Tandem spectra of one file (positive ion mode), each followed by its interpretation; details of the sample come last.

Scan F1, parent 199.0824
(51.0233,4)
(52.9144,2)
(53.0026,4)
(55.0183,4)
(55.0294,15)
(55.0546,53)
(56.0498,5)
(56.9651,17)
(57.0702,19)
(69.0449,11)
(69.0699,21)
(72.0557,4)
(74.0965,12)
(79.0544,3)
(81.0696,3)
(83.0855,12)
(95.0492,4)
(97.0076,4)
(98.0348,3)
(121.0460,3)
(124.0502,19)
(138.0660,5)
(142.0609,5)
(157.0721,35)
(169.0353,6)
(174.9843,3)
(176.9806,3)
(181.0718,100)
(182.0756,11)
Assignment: Ion C7H11N4O3+, likely [M+H]+ of C7H10N4O3; structure open. It comes off at 98 s.
Fragment ions: m/z 53.0026 C3HO+ (C4H10N4O2 lost) | m/z 55.0183 C3H3O+ (C4H8N4O2 lost) | m/z 55.0294 C2H3N2+ (C5H8N2O3 lost) | m/z 55.0546 C4H7+ (C3H4N4O3 lost) | m/z 56.0498 C3H6N+ (C4H5N3O3 lost) | m/z 57.0702 C4H9+ (C3H2N4O3 lost) | m/z 69.0449 C3H5N2+ (C4H6N2O3 lost) | m/z 69.0699 C5H9+ (C2H2N4O3 lost) | m/z 124.0502 C5H6N3O+ (C2H5NO2 lost) | m/z 138.0660 C6H8N3O+ (CH3NO2 lost) | m/z 142.0609 C5H8N3O2+ (C2H3NO lost) | m/z 157.0721 C5H9N4O2+ (C2H2O lost) | m/z 169.0353 C5H5N4O3+ (C2H6 lost) | m/z 181.0718 C7H9N4O2+ (H2O lost)
Possible structures for C7H10N4O3 [M+H]+ (probability): 5-Acetylamino-6-amino-3-methyluracil, CC(=O)Nc1c(N)[nH]c(=O)n(C)c1=O: 0.22 | 6-amino-5[N-methylformylamino]-1-methyluracil, CC(=O)Nc1c(O)nc(=O)n(C)c1N: 0.05 | other: 0.73

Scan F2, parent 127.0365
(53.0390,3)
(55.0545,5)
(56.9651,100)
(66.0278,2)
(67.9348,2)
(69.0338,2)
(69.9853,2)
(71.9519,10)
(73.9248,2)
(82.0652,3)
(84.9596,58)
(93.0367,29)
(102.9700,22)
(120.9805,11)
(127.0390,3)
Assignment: No confident match or formula. It comes off at 116 s.

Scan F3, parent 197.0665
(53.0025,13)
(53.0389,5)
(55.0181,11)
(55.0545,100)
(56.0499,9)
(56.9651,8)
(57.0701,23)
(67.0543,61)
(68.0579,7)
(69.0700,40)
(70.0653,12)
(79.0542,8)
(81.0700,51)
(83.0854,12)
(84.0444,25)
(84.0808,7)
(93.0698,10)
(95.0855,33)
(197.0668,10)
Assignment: Tentative composition C7H9N4O3+. It comes off at 216 s.
Fragment ions: m/z 53.0025 C3HO+ (C4H8N4O2 lost) | m/z 53.0389 C4H5+ (C3H4N4O3 lost) | m/z 55.0181 C3H3O+ (C4H6N4O2 lost) | m/z 55.0545 C4H7+ (C3H2N4O3 lost) | m/z 56.0499 C3H6N+ (C4H3N3O3 lost) | m/z 57.0701 C4H9+ (C3N4O3 lost) | m/z 67.0543 C5H7+ (C2H2N4O3 lost) | m/z 69.0700 C5H9+ (C2N4O3 lost) | m/z 70.0653 C4H8N+ (C3HN3O3 lost) | m/z 84.0444 C4H6NO+ (C3H3N3O2 lost) | m/z 197.0668 precursor

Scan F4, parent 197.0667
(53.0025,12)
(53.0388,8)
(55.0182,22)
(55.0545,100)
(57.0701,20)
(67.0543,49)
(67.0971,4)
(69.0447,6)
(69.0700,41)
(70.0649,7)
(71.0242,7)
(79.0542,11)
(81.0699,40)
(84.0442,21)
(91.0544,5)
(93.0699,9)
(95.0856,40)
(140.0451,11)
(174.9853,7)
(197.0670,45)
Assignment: Tentative composition C7H9N4O3+. It comes off at 247 s.
Fragment ions: m/z 53.0025 C3HO+ (C4H8N4O2 lost) | m/z 53.0388 C4H5+ (C3H4N4O3 lost) | m/z 55.0182 C3H3O+ (C4H6N4O2 lost) | m/z 55.0545 C4H7+ (C3H2N4O3 lost) | m/z 57.0701 C4H9+ (C3N4O3 lost) | m/z 67.0543 C5H7+ (C2H2N4O3 lost) | m/z 69.0447 C3H5N2+ (C4H4N2O3 lost) | m/z 69.0700 C5H9+ (C2N4O3 lost) | m/z 70.0649 C4H8N+ (C3HN3O3 lost) | m/z 71.0242 C2H3N2O+ (C5H6N2O2 lost) | m/z 84.0442 C4H6NO+ (C3H3N3O2 lost) | m/z 140.0451 C5H6N3O2+ (C2H3NO lost) | m/z 197.0670 precursor

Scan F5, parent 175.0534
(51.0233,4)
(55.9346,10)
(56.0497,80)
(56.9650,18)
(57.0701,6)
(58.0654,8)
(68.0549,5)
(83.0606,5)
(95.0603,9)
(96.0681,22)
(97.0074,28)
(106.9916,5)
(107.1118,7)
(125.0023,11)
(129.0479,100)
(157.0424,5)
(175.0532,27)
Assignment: Tentative composition C6H11N2O2S+. Likely class: Carboxylic acids and derivatives. It comes off at 257 s.
Fragment ions: m/z 51.0233 C4H3+ (C2H8N2O2S lost) | m/z 56.0497 C3H6N+ (C3H5NO2S lost) | m/z 57.0701 C4H9+ (C2H2N2O2S lost) | m/z 58.0654 C3H8N+ (C3H3NO2S lost) | m/z 83.0606 C4H7N2+ (C2H4O2S lost) | m/z 95.0603 C5H7N2+ (CH4O2S lost) | m/z 129.0479 C5H9N2S+ (CH2O2 lost) | m/z 157.0424 C6H9N2OS+ (H2O lost) | m/z 175.0532 precursor

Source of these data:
Species: Homo sapiens
MS platform: Q Exactive
Material: plasma
Clinical group: first episode psychosis
Project: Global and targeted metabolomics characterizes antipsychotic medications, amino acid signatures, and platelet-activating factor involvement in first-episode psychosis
